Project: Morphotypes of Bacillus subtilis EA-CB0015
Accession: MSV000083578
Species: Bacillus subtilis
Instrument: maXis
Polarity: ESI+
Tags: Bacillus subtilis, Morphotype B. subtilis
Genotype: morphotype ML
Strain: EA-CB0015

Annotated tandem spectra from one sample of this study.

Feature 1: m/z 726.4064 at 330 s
115.091	100	C7H12F+
226.120	71	C8H13FN7+
102.058	54
254.249	50	C16H32NO+
384.274	48
356.280	45
346.334	36
520.334	28
726.413	27	C40H50F2N9O2+ (precursor)
534.761	20
198.130	19
255.251	15
521.331	15
272.255	14	C12H30N7+
187.145	13	C9H19N2O2+
535.291	13
498.354	12
116.093	11
Interpretation: Best formula C40H49F2N9O2 as [M+H]+; not identified further.

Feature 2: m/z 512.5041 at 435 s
256.263	100	C16H34NO+
283.263	65	C18H35O2+
512.505	35	C32H66NO3+ (precursor)
257.270	18
284.267	14
509.278	8
274.273	7	C16H36NO2+
332.218	4
102.096	4
229.112	4
228.231	3
223.048	3
331.202	3
205.038	3
293.145	3
156.961	3
167.017	3
209.083	3
Interpretation: The ion is C32H66NO3+. Confidence 0.99.

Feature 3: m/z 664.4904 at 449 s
523.472	100	C33H63O4+
524.477	44
622.026	27
225.224	18	C15H29O+
313.272	9	C19H37O3+
123.119	8
137.136	8
123.046	8
239.240	8	C16H31O+
111.121	6
95.094	6
97.110	6
178.126	6
317.169	5
523.383	5
325.119	5	C16H22O5P+
268.256	4
147.081	4	C10H11O+
Interpretation: Fragments are those of a phosphatidylethanolamine. Mass fits PE 30:0, C35H70NO8P, as [M+H]+.

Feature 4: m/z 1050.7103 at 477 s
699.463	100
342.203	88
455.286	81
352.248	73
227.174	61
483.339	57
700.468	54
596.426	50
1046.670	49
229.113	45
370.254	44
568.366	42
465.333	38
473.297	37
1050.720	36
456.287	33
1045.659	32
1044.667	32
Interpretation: Likely formula C54H95N7O13 ([M+H]+, ion C54H96N7O13+). Confidence 0.96.

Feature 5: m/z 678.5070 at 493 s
537.488	100	C34H65O4+
523.473	31	C33H63O4+
538.493	23
268.264	10	C17H34NO+
221.231	9
109.101	9	C8H13+
524.478	8
539.495	7
239.237	6	C16H31O+
299.261	5
321.246	5
221.115	5
287.075	4
109.063	4
163.111	4	C11H15O+
197.091	4
119.087	4
433.219	4
Interpretation: [M+H]+ of PE 31:0, C36H72NO8P (rule-based lipid annotation).

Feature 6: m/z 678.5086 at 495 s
537.485	100	C34H65O4+
538.492	31
268.262	14	C17H34NO+
299.254	11
539.482	9
109.104	9
97.106	8
137.134	7	C10H17+
313.276	7	C19H37O3+
111.120	7
151.155	7
523.469	7
123.119	6
95.091	6
509.446	5
254.250	5	C16H32NO+
269.267	5
524.489	4
Interpretation: Lipid: PE 31:0 (C36H72NO8P, [M+H]+).

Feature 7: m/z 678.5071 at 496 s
537.485	100
538.491	35
351.286	15
95.091	13
109.104	10
123.119	9
268.258	8
523.467	7
147.083	7
239.237	7	C16H31O+
352.290	7
539.484	6
509.455	5	C32H61O4+
97.103	5
221.227	4	C16H29+
299.262	4
137.133	4	C10H17+
225.220	4
Interpretation: Fragments are those of a phosphatidylethanolamine. Mass fits PE 31:0, C36H72NO8P, as [M+H]+. Sum composition; the individual chains are not resolved.

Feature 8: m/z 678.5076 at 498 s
537.484	100
538.488	43
109.105	13
268.264	11	C17H34NO+
539.495	9
313.275	7	C19H37O3+
299.256	7	C18H35O3+
137.134	6
351.281	5
225.215	5
523.463	5
123.119	4
239.240	4
125.138	4
151.148	4	C11H19+
111.123	4
352.300	3
165.168	3
Interpretation: phosphatidylethanolamine; PE 31:0; C36H72NO8P; [M+H]+.

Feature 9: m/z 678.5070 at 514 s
537.487	100	C34H65O4+
538.489	32
109.106	15
268.262	10	C17H34NO+
95.091	9
539.495	7
239.237	7	C16H31O+
299.252	7
137.134	5
313.271	5
123.120	5
125.136	4
97.106	4
151.152	4
221.230	4
165.164	2
282.279	2
523.471	2
Interpretation: Lipid: PE 31:0 (C36H72NO8P, [M+H]+).

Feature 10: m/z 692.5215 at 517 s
523.471	100	C33H63O4+
551.501	67	C35H67O4+
537.483	42
123.121	29
524.468	29	C32H62NO4+
538.487	28	C33H64NO4+
552.508	23
97.107	20
137.134	19	C10H17+
299.253	18
195.004	16
109.103	16
111.120	14
190.901	14
155.011	11	C3H8O5P+
193.191	10
181.080	10
285.240	9
Interpretation: phosphatidylethanolamine; PE 32:0; C37H74NO8P; [M+H]+.

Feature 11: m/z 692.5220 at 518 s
523.476	100	C33H63O4+
537.491	62	C34H65O4+
551.504	48	C35H67O4+
538.489	25
299.250	22
95.090	19
111.120	11
195.006	11	C5H8O6P+
239.238	11	C16H31O+
524.465	11
225.227	10
552.507	10
357.071	9
284.810	9
207.208	8
109.104	7
165.166	7	C12H21+
327.257	7
Interpretation: phosphatidylethanolamine; PE 32:0; C37H74NO8P; [M+H]+.

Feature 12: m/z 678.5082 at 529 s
537.487	100	C34H65O4+
538.488	38
539.495	14
268.262	11
111.120	9
137.136	8
109.104	7
95.091	7
239.238	6	C16H31O+
299.257	5	C18H35O3+
254.256	5
282.274	4
165.165	4
313.275	4
240.237	3
285.246	3
253.257	3
538.384	3
Interpretation: Fragments are those of a phosphatidylethanolamine. Mass fits PE 31:0, C36H72NO8P, as [M+H]+. Only the total of carbons and double bonds is known.
